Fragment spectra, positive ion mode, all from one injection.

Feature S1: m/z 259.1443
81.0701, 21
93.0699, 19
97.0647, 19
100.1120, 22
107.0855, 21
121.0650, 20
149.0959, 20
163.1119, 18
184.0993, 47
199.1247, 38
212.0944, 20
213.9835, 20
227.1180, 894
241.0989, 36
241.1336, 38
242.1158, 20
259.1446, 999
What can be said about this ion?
Ion C15H19N2O2+, likely [M+H]+ of C15H18N2O2; structure open. (p = 0.82). Retention 279 s.
Annotated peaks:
- 259.1446 C15H19N2O2+ (precursor)
- 241.1336 C15H17N2O+ (H2O lost)
- 227.1180 C14H15N2O+ (CH4O lost)

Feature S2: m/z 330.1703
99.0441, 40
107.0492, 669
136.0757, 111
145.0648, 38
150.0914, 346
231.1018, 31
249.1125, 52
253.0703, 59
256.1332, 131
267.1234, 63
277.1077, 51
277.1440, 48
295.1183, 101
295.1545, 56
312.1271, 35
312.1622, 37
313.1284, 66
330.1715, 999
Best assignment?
Best ion formula, uncertain: C19H24NO4+. (p = 0.82). Retention 286 s.
Annotated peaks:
- 330.1715 C19H24NO4+ (precursor)
- 277.1440 C16H21O4+ (C3H3N lost)
- 256.1332 C16H18NO2+ (C3H6O2 lost)
- 249.1125 C14H17O4+ (C5H7N lost)
- 231.1018 C14H15O3+ (C5H9NO lost)
- 150.0914 C9H12NO+
- 145.0648 C10H9O+
- 136.0757 C8H10NO+
- 107.0492 C7H7O+
- 99.0441 C5H7O2+

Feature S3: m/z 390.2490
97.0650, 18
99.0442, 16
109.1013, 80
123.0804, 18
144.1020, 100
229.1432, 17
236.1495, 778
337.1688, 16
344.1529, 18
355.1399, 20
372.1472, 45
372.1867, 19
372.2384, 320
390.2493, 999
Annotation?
Best ion formula, uncertain: C19H36NO7+. (p = 0.59). Retention 287 s.
Annotated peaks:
- 390.2493 C19H36NO7+ (precursor)
- 372.2384 C19H34NO6+ (H2O lost)
- 236.1495 C10H22NO5+
- 144.1020 C7H14NO2+
- 109.1013 C8H13+

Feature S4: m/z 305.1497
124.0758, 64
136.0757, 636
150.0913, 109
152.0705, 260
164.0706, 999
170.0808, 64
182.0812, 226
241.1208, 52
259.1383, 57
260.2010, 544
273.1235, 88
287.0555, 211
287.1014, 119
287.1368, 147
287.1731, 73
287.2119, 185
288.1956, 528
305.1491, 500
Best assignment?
The ion is C16H21N2O4+. (p = 0.99). Retention 287 s.
Annotated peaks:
- 305.1491 C16H21N2O4+ (precursor)
- 273.1235 C15H17N2O3+ (CH4O lost)
- 182.0812 C9H12NO3+
- 170.0808 C8H12NO3+
- 164.0706 C9H10NO2+
- 152.0705 C8H10NO2+
- 150.0913 C9H12NO+
- 136.0757 C8H10NO+
- 124.0758 C7H10NO+

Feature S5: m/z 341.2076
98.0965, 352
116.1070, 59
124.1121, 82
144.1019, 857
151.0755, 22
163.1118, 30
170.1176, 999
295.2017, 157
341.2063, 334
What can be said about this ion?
Perindoprilat, CCCC(NC(C)C(=O)N1C(C(=O)O)CC2CCCCC21)C(=O)O or a close isomer (C17H28N2O5, [M+H]+). Likely class: Carboxylic acids and derivatives. (p = 0.97). Retention 291 s.
Annotated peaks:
- 341.2063 C17H29N2O5+ (precursor)
- 295.2017 C16H27N2O3+ (CH2O2 lost)
- 170.1176 C9H16NO2+
- 144.1019 C7H14NO2+
- 124.1121 C8H14N+
- 116.1070 C6H14NO+
- 98.0965 C6H12N+
Structure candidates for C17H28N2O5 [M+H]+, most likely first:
- 0.97 Perindoprilat, CCCC(NC(C)C(=O)N1C(C(=O)O)CC2CCCCC21)C(=O)O
- 0.03 not listed

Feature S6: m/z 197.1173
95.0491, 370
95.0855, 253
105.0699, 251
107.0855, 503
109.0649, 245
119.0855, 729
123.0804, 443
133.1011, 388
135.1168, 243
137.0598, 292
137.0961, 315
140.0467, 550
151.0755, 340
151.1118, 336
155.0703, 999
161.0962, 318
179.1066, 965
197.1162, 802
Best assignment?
The ion is C11H17O3+. (p = 1.00). Retention 291 s.
Annotated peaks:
- 197.1162 C11H17O3+ (precursor)
- 179.1066 C11H15O2+ (H2O lost)
- 161.0962 C11H13O+ (2 H2O lost)
- 155.0703 C8H11O3+ (C3H6 lost)
- 151.1118 C10H15O+ (CH2O2 lost)
- 151.0755 C9H11O2+ (C2H6O lost)
- 140.0467 C7H8O3+•
- 137.0961 C9H13O+ (C2H4O2 lost)
- 137.0598 C8H9O2+ (C3H8O lost)
- 135.1168 C10H15+ (CH2O3 lost)
- 133.1011 C10H13+ (CH2O2 + H2O lost)
- 123.0804 C8H11O+ (C3H6O2 lost)
- 119.0855 C9H11+ (C2H6O3 lost)
- 109.0649 C7H9O+ (C4H8O2 lost)
- 107.0855 C8H11+ (C3H6O3 lost)
- 105.0699 C8H9+ (C3H8O3 lost)
- 95.0855 C7H11+
- 95.0491 C6H7O+

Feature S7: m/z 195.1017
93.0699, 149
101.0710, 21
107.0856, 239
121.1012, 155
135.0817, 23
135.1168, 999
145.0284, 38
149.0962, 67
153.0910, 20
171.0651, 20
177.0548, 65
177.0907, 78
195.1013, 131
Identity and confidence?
The ion is C11H15O3+. (p = 1.00). Retention 294 s.
Annotated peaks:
- 195.1013 C11H15O3+ (precursor)
- 177.0907 C11H13O2+ (H2O lost)
- 149.0962 C10H13O+ (CH2O2 lost)
- 107.0856 C8H11+ (C3H4O3 lost)
- 93.0699 C7H9+

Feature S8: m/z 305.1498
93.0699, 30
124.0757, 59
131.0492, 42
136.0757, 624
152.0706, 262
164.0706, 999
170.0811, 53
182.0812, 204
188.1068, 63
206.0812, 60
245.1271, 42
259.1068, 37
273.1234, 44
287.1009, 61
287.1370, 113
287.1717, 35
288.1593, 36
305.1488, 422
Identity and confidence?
The ion is C16H21N2O4+. Likely class: Pyridines and derivatives. (p = 1.00). Retention 294 s.
Annotated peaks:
- 305.1488 C16H21N2O4+ (precursor)
- 273.1234 C15H17N2O3+ (CH4O lost)
- 206.0812 C11H12NO3+ (C5H9NO lost)
- 188.1068 C12H14NO+
- 182.0812 C9H12NO3+
- 170.0811 C8H12NO3+
- 164.0706 C9H10NO2+
- 152.0706 C8H10NO2+
- 136.0757 C8H10NO+
- 131.0492 C9H7O+
- 124.0757 C7H10NO+

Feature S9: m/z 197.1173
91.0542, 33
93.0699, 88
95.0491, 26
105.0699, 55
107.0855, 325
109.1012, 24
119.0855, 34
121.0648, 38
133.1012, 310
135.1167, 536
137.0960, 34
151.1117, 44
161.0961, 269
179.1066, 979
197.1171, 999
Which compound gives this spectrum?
Loliolide, C11H16O3, [M+H]+, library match (level 2). SMILES CC1(C)CC(O)CC2(C)OC(=O)C=C12. Belongs to Benzofurans. Retention 299 s.
Annotated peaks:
- 197.1171 C11H17O3+ (precursor)
- 179.1066 C11H15O2+ (H2O lost)
- 161.0961 C11H13O+ (2 H2O lost)
- 151.1117 C10H15O+ (CH2O2 lost)
- 137.0960 C9H13O+ (C2H4O2 lost)
- 135.1167 C10H15+ (CH2O3 lost)
- 133.1012 C10H13+ (CH2O2 + H2O lost)
- 121.0648 C8H9O+ (C3H8O2 lost)
- 119.0855 C9H11+ (C2H6O3 lost)
- 109.1012 C8H13+ (C3H4O3 lost)
- 107.0855 C8H11+ (C3H6O3 lost)
- 105.0699 C8H9+ (C3H8O3 lost)
- 95.0491 C6H7O+
- 93.0699 C7H9+
- 91.0542 C7H7+

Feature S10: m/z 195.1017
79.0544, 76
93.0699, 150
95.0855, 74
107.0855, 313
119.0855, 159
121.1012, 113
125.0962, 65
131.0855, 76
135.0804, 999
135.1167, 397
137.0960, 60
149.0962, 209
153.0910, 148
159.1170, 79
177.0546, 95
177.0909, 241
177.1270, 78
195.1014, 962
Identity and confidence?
The ion is C11H15O3+. (p = 0.99). Retention 300 s.
Annotated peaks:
- 195.1014 C11H15O3+ (precursor)
- 177.0909 C11H13O2+ (H2O lost)
- 153.0910 C9H13O2+ (C2H2O lost)
- 149.0962 C10H13O+ (CH2O2 lost)
- 137.0960 C9H13O+ (C2H2O2 lost)
- 135.0804 C9H11O+ (C2H4O2 lost)
- 131.0855 C10H11+ (CH2O2 + H2O lost)
- 125.0962 C8H13O+ (C3H2O2 lost)
- 119.0855 C9H11+ (C2H4O3 lost)
- 107.0855 C8H11+ (C3H4O3 lost)
- 95.0855 C7H11+
- 93.0699 C7H9+
- 79.0544 C6H7+

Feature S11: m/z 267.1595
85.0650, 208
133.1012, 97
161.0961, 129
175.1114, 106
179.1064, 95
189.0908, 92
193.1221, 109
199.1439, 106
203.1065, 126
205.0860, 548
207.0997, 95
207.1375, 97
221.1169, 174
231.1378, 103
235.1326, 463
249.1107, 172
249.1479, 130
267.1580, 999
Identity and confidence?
The ion is C15H23O4+. (p = 1.00). Retention 305 s.
Annotated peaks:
- 267.1580 C15H23O4+ (precursor)
- 249.1479 C15H21O3+ (H2O lost)
- 235.1326 C14H19O3+ (CH4O lost)
- 231.1378 C15H19O2+ (2 H2O lost)
- 221.1169 C13H17O3+ (C2H6O lost)
- 207.1375 C13H19O2+ (C2H4O2 lost)
- 205.0860 C12H13O3+ (C3H10O lost)
- 203.1065 C13H15O2+ (C2H8O2 lost)
- 193.1221 C12H17O2+ (C3H6O2 lost)
- 189.0908 C12H13O2+ (C3H10O2 lost)
- 179.1064 C11H15O2+ (C4H8O2 lost)
- 175.1114 C12H15O+ (C3H8O3 lost)
- 161.0961 C11H13O+
- 133.1012 C10H13+
- 85.0650 C5H9O+

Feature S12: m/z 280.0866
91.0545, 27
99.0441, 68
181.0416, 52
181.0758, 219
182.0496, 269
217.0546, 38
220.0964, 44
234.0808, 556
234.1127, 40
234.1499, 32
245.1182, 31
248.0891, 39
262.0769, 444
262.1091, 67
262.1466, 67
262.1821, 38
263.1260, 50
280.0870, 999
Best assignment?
Ion C11H14N5O2S+, likely [M+H]+ of C11H13N5O2S; structure open. Likely class: Imidazopyrimidines. (p = 0.93). Retention 306 s.
Annotated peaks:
- 280.0870 C11H14N5O2S+ (precursor)
- 234.0808 C10H12N5S+ (CH2O2 lost)
- 217.0546 C10H9N4S+ (CH5NO2 lost)
- 182.0496 C6H8N5S+ (C5H6O2 lost)
- 99.0441 C5H7O2+
- 91.0545 C7H7+
Structure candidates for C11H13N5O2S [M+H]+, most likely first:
- 0.22 CSc1nc(NCC=C(C)C(=O)O)c2[nH]cnc2n1 (in silico)
- 0.78 not listed

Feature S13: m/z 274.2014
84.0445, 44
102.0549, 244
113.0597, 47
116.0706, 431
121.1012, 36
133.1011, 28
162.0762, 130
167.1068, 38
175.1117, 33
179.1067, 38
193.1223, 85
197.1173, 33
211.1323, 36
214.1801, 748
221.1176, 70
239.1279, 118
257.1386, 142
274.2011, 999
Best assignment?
Ion C14H28NO4+, likely [M+H]+ of C14H27NO4; structure open. Likely class: Carboxylic acids and derivatives. (p = 0.93). Retention 309 s.
Annotated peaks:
- 274.2011 C14H28NO4+ (precursor)
- 214.1801 C12H24NO2+ (C2H4O2 lost)
- 211.1323 C12H19O3+ (C2H9NO lost)
- 197.1173 C11H17O3+ (C3H11NO lost)
- 193.1223 C12H17O2+ (C2H11NO2 lost)
- 179.1067 C11H15O2+ (C3H13NO2 lost)
- 175.1117 C12H15O+ (C2H13NO3 lost)
- 162.0762 C6H12NO4+
- 116.0706 C5H10NO2+
- 113.0597 C6H9O2+
- 102.0549 C4H8NO2+
- 84.0445 C4H6NO+
Structure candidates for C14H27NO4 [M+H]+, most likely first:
- 0.36 3-[2-carboxyethyl(octyl)amino]propanoic acid, CCCCCCCCN(CCC(=O)O)CCC(=O)O
- 0.18 3-[2-carboxyethyl(2-ethylhexyl)amino]propanoic acid, CCCCC(CC)CN(CCC(=O)O)CCC(=O)O
- 0.46 not listed

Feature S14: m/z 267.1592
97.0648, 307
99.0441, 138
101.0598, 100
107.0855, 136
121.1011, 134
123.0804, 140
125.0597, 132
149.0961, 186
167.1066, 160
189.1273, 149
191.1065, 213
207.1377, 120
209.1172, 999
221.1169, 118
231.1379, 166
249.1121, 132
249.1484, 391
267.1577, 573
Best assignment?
The ion is C15H23O4+. (p = 1.00). Retention 311 s.
Annotated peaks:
- 267.1577 C15H23O4+ (precursor)
- 249.1484 C15H21O3+ (H2O lost)
- 231.1379 C15H19O2+ (2 H2O lost)
- 221.1169 C13H17O3+ (C2H6O lost)
- 209.1172 C12H17O3+ (C3H6O lost)
- 207.1377 C13H19O2+ (C2H4O2 lost)
- 191.1065 C12H15O2+ (C3H8O2 lost)
- 189.1273 C13H17O+ (C2H6O3 lost)
- 167.1066 C10H15O2+
- 149.0961 C10H13O+
- 125.0597 C7H9O2+
- 123.0804 C8H11O+
- 107.0855 C8H11+
- 101.0598 C5H9O2+
- 99.0441 C5H7O2+
- 97.0648 C6H9O+

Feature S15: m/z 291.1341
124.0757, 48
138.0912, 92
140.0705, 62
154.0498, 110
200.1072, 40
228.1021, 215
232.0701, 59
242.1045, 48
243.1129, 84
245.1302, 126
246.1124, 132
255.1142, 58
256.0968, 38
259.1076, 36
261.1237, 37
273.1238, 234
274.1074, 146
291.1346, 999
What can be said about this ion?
Ion C15H19N2O4+, likely [M+H]+ of C15H18N2O4; structure open. (p = 0.79). Retention 312 s.
Annotated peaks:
- 291.1346 C15H19N2O4+ (precursor)
- 274.1074 C15H16NO4+ (NH3 lost)
- 273.1238 C15H17N2O3+ (H2O lost)
- 261.1237 C14H17N2O3+ (CH2O lost)
- 259.1076 C14H15N2O3+ (CH4O lost)
- 256.0968 C15H14NO3+ (H2O + NH3 lost)
- 246.1124 C14H16NO3+ (CH3NO lost)
- 243.1129 C14H15N2O2+ (CH4O2 lost)
- 242.1045 C14H14N2O2+•
- 228.1021 C14H14NO2+ (CH5NO2 lost)
- 200.1072 C13H14NO+ (C2H5NO3 lost)
- 154.0498 C7H8NO3+
- 140.0705 C7H10NO2+
- 138.0912 C8H12NO+
- 124.0757 C7H10NO+

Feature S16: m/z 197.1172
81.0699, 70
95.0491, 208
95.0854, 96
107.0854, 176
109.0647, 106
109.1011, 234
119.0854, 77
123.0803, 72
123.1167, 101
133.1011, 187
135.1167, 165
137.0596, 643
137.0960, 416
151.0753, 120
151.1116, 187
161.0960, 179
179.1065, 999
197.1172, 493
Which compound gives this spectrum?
Ion C11H17O3+, likely [M+H]+ of C11H16O3; structure open. (p = 0.98). Retention 316 s.
Annotated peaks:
- 197.1172 C11H17O3+ (precursor)
- 179.1065 C11H15O2+ (H2O lost)
- 161.0960 C11H13O+ (2 H2O lost)
- 151.1116 C10H15O+ (CH2O2 lost)
- 151.0753 C9H11O2+ (C2H6O lost)
- 137.0960 C9H13O+ (C2H4O2 lost)
- 137.0596 C8H9O2+ (C3H8O lost)
- 135.1167 C10H15+ (CH2O3 lost)
- 133.1011 C10H13+ (CH2O2 + H2O lost)
- 123.1167 C9H15+ (C2H2O3 lost)
- 123.0803 C8H11O+ (C3H6O2 lost)
- 119.0854 C9H11+ (C2H6O3 lost)
- 109.1011 C8H13+ (C3H4O3 lost)
- 109.0647 C7H9O+ (C4H8O2 lost)
- 107.0854 C8H11+ (C3H6O3 lost)
- 95.0854 C7H11+
- 95.0491 C6H7O+
- 81.0699 C6H9+
Structure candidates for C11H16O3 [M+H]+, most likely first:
- 0.44 Loliolide, CC1(C)CC(O)CC2(C)OC(=O)C=C12
- 0.56 not listed

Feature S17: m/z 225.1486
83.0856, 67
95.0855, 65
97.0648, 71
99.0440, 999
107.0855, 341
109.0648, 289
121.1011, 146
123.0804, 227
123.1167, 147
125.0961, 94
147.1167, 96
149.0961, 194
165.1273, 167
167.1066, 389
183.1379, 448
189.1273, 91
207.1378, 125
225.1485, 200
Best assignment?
The ion is C13H21O3+. (p = 1.00). Retention 316 s.
Annotated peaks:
- 225.1485 C13H21O3+ (precursor)
- 207.1378 C13H19O2+ (H2O lost)
- 189.1273 C13H17O+ (2 H2O lost)
- 183.1379 C11H19O2+ (C2H2O lost)
- 167.1066 C10H15O2+ (C3H6O lost)
- 165.1273 C11H17O+ (C2H4O2 lost)
- 149.0961 C10H13O+ (C3H8O2 lost)
- 147.1167 C11H15+ (C2H6O3 lost)
- 125.0961 C8H13O+
- 123.1167 C9H15+
- 123.0804 C8H11O+
- 109.0648 C7H9O+
- 107.0855 C8H11+
- 99.0440 C5H7O2+
- 97.0648 C6H9O+
- 95.0855 C7H11+
- 83.0856 C6H11+

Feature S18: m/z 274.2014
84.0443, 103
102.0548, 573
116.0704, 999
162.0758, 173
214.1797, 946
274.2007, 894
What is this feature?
Ion C14H28NO4+, likely [M+H]+ of C14H27NO4; structure open. Likely class: Carboxylic acids and derivatives. (p = 0.99). Retention 317 s.
Annotated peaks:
- 274.2007 C14H28NO4+ (precursor)
- 214.1797 C12H24NO2+ (C2H4O2 lost)
- 162.0758 C6H12NO4+
- 116.0704 C5H10NO2+
- 102.0548 C4H8NO2+
- 84.0443 C4H6NO+
Structure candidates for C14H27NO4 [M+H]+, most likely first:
- 0.36 3-[2-carboxyethyl(octyl)amino]propanoic acid, CCCCCCCCN(CCC(=O)O)CCC(=O)O
- 0.18 3-[2-carboxyethyl(2-ethylhexyl)amino]propanoic acid, CCCCC(CC)CN(CCC(=O)O)CCC(=O)O
- 0.46 not listed

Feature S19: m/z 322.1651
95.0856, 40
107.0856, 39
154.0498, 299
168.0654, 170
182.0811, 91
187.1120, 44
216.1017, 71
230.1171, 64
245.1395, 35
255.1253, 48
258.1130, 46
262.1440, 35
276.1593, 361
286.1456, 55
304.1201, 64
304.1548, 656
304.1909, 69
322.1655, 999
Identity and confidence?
Ion C17H24NO5+, likely [M+H]+ of C17H23NO5; structure open. (p = 0.96). Retention 317 s.
Annotated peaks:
- 322.1655 C17H24NO5+ (precursor)
- 304.1548 C17H22NO4+ (H2O lost)
- 276.1593 C16H22NO3+ (CH2O2 lost)
- 262.1440 C15H20NO3+ (C2H4O2 lost)
- 258.1130 C15H16NO3+ (C2H8O2 lost)
- 230.1171 C14H16NO2+ (C3H8O3 lost)
- 216.1017 C13H14NO2+
- 187.1120 C13H15O+
- 182.0811 C9H12NO3+
- 168.0654 C8H10NO3+
- 154.0498 C7H8NO3+
- 107.0856 C8H11+
- 95.0856 C7H11+

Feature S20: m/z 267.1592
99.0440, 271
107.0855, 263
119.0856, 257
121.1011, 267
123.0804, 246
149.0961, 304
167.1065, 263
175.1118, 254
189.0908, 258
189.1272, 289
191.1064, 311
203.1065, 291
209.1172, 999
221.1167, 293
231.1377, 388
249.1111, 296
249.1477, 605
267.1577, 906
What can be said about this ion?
The ion is C15H23O4+. (p = 1.00). Retention 317 s.
Annotated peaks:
- 267.1577 C15H23O4+ (precursor)
- 249.1477 C15H21O3+ (H2O lost)
- 231.1377 C15H19O2+ (2 H2O lost)
- 221.1167 C13H17O3+ (C2H6O lost)
- 209.1172 C12H17O3+ (C3H6O lost)
- 203.1065 C13H15O2+ (C2H8O2 lost)
- 191.1064 C12H15O2+ (C3H8O2 lost)
- 189.1272 C13H17O+ (C2H6O3 lost)
- 189.0908 C12H13O2+ (C3H10O2 lost)
- 175.1118 C12H15O+ (C3H8O3 lost)
- 167.1065 C10H15O2+
- 149.0961 C10H13O+
- 123.0804 C8H11O+
- 119.0856 C9H11+
- 107.0855 C8H11+
- 99.0440 C5H7O2+

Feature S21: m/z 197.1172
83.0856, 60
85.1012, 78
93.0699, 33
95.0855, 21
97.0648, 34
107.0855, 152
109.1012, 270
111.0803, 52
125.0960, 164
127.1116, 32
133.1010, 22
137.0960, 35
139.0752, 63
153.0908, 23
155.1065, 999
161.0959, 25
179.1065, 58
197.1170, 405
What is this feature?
The ion is C11H17O3+. (p = 1.00). Retention 322 s.
Annotated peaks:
- 197.1170 C11H17O3+ (precursor)
- 179.1065 C11H15O2+ (H2O lost)
- 155.1065 C9H15O2+ (C2H2O lost)
- 139.0752 C8H11O2+ (C3H6O lost)
- 125.0960 C8H13O+ (C3H4O2 lost)
- 111.0803 C7H11O+ (C4H6O2 lost)
- 109.1012 C8H13+ (C3H4O3 lost)
- 107.0855 C8H11+ (C3H6O3 lost)
- 85.1012 C6H13+
- 83.0856 C6H11+

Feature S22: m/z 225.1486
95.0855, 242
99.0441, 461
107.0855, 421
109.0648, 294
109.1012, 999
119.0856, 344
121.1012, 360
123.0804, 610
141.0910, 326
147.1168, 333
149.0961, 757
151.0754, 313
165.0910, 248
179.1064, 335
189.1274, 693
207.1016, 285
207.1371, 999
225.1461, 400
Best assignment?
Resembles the [M+H]+ spectrum of 7-methylidene-10-oxo-4-propan-2-ylundec-5-enoic acid (C=C(C=CC(CCC(=O)O)C(C)C)CCC(C)=O, m/z 253.1798); the precursor differs by -C2H4. Ion C13H21O3+, neutral C13H20O3. Treat the relationship as a lead only. Retention 323 s.
Annotated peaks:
- 225.1461 C13H21O3+ (precursor)
- 207.1371 C13H19O2+ (H2O lost)
- 189.1274 C13H17O+ (2 H2O lost)
- 179.1064 C11H15O2+ (C2H6O lost)
- 165.0910 C10H13O2+ (C3H8O lost)
- 151.0754 C9H11O2+ (C4H10O lost)
- 149.0961 C10H13O+ (C3H8O2 lost)
- 147.1168 C11H15+ (C2H6O3 lost)
- 141.0910 C8H13O2+ (C5H8O lost)
- 123.0804 C8H11O+
- 119.0856 C9H11+
- 109.1012 C8H13+
- 109.0648 C7H9O+
- 107.0855 C8H11+
- 99.0441 C5H7O2+
- 95.0855 C7H11+

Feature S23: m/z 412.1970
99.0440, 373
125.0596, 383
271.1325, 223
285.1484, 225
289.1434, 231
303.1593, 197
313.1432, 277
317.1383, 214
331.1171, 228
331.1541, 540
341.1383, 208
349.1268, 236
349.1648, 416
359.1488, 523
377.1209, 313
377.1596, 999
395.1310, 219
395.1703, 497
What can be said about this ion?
Ion C20H30NO8+, likely [M+NH4]+ of C20H26O8; structure open. (p = 0.93). Retention 325 s.
Annotated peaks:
- 395.1703 C20H27O8+ (NH3 lost)
- 377.1596 C20H25O7+ (H2O + NH3 lost)
- 359.1488 C20H23O6+ (2 H2O + NH3 lost)
- 349.1648 C19H25O6+ (CH5NO2 lost)
- 341.1383 C20H21O5+ (H9NO3 lost)
- 331.1541 C19H23O5+ (CH7NO3 lost)
- 331.1171 C18H19O6+ (C2H11NO2 lost)
- 317.1383 C18H21O5+ (C2H9NO3 lost)
- 313.1432 C19H21O4+ (CH9NO4 lost)
- 303.1593 C18H23O4+
- 289.1434 C17H21O4+
- 285.1484 C18H21O3+
- 271.1325 C17H19O3+
- 125.0596 C7H9O2+
- 99.0440 C5H7O2+

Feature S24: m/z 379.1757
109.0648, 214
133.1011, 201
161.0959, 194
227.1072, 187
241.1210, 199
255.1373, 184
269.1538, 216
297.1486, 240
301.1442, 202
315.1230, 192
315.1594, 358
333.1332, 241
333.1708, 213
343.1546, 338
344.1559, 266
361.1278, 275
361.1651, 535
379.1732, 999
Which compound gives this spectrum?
The ion is C20H27O7+. (p = 1.00). Retention 328 s.
Annotated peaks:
- 379.1732 C20H27O7+ (precursor)
- 361.1651 C20H25O6+ (H2O lost)
- 343.1546 C20H23O5+ (2 H2O lost)
- 333.1332 C18H21O6+ (C2H6O lost)
- 315.1594 C19H23O4+ (CH2O2 + H2O lost)
- 315.1230 C18H19O5+ (C2H8O2 lost)
- 301.1442 C18H21O4+ (C2H6O3 lost)
- 297.1486 C19H21O3+ (CH6O4 lost)
- 269.1538 C18H21O2+
- 255.1373 C17H19O2+
- 227.1072 C15H15O2+
- 161.0959 C11H13O+
- 133.1011 C10H13+
- 109.0648 C7H9O+

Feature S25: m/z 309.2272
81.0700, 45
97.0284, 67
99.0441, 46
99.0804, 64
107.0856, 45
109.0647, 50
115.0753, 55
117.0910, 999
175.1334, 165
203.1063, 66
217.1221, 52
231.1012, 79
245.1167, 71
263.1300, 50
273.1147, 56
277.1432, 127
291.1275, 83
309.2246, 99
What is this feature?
Ion C15H33O6+, likely [M+H]+ of C15H32O6; structure open. (p = 0.96). Retention 330 s.
Annotated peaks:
- 309.2246 C15H33O6+ (precursor)
- 175.1334 C9H19O3+
- 117.0910 C6H13O2+
- 115.0753 C6H11O2+
- 109.0647 C7H9O+
- 107.0856 C8H11+
- 99.0804 C6H11O+
- 99.0441 C5H7O2+
- 97.0284 C5H5O2+
- 81.0700 C6H9+

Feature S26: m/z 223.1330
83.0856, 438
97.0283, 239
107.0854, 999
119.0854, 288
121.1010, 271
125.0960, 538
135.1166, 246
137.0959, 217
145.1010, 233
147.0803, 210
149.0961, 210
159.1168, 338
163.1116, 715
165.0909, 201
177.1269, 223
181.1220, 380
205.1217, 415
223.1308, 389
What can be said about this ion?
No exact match. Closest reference: 2-(6-hydroxy-6-methyloctyl)-2H-furan-5-one, CCC(C)(O)CCCCCC1C=CC(=O)O1 ([M+H-H2O]+ 209.1536), shifted by +13.9793 (+O -H2). That gives C13H19O3+. The formula is firmer than the structure. Retention 331 s.
Annotated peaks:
- 223.1308 C13H19O3+ (precursor)
- 205.1217 C13H17O2+ (H2O lost)
- 177.1269 C12H17O+ (CH2O2 lost)
- 163.1116 C11H15O+ (C2H4O2 lost)
- 149.0961 C10H13O+ (C3H6O2 lost)
- 147.0803 C10H11O+ (C3H8O2 lost)
- 145.1010 C11H13+ (C2H6O3 lost)
- 137.0959 C9H13O+ (C4H6O2 lost)
- 135.1166 C10H15+ (C3H4O3 lost)
- 125.0960 C8H13O+ (C5H6O2 lost)
- 119.0854 C9H11+
- 107.0854 C8H11+
- 97.0283 C5H5O2+
- 83.0856 C6H11+

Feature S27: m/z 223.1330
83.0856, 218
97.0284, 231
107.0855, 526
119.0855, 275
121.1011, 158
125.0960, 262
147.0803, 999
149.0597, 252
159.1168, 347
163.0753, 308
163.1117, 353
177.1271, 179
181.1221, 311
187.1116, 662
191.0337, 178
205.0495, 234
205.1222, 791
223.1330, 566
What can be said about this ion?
The ion is C13H19O3+. (p = 1.00). Retention 338 s.
Annotated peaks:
- 223.1330 C13H19O3+ (precursor)
- 205.1222 C13H17O2+ (H2O lost)
- 187.1116 C13H15O+ (2 H2O lost)
- 181.1221 C11H17O2+ (C2H2O lost)
- 177.1271 C12H17O+ (CH2O2 lost)
- 163.1117 C11H15O+ (C2H4O2 lost)
- 163.0753 C10H11O2+ (C3H8O lost)
- 159.1168 C12H15+ (CH2O2 + H2O lost)
- 149.0597 C9H9O2+ (C4H10O lost)
- 147.0803 C10H11O+ (C3H8O2 lost)
- 125.0960 C8H13O+ (C5H6O2 lost)
- 119.0855 C9H11+
- 107.0855 C8H11+
- 97.0284 C5H5O2+
- 83.0856 C6H11+

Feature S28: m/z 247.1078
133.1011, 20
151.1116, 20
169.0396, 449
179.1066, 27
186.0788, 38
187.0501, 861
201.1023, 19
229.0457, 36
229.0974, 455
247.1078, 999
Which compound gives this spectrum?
Ion C13H15N2O3+, likely [M+H]+ of C13H14N2O3; structure open. (p = 0.97). Retention 340 s.
Annotated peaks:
- 247.1078 C13H15N2O3+ (precursor)
- 229.0974 C13H13N2O2+ (H2O lost)
- 187.0501 C10H7N2O2+ (C3H8O lost)

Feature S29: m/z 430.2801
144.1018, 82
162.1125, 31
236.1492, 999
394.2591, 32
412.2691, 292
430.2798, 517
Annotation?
Ion C22H40NO7+, likely [M+H]+ of C22H39NO7; structure open. (p = 0.74). Retention 341 s.
Annotated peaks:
- 430.2798 C22H40NO7+ (precursor)
- 412.2691 C22H38NO6+ (H2O lost)
- 236.1492 C10H22NO5+
- 144.1018 C7H14NO2+

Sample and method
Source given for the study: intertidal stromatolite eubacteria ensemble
Acquired on: Q Exactive
Extract: methanol (100%)
Site: S2
Material: pool water (dissolved organic matter)
Method: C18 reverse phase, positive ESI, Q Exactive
Setting: stromatolite barrage pool
Data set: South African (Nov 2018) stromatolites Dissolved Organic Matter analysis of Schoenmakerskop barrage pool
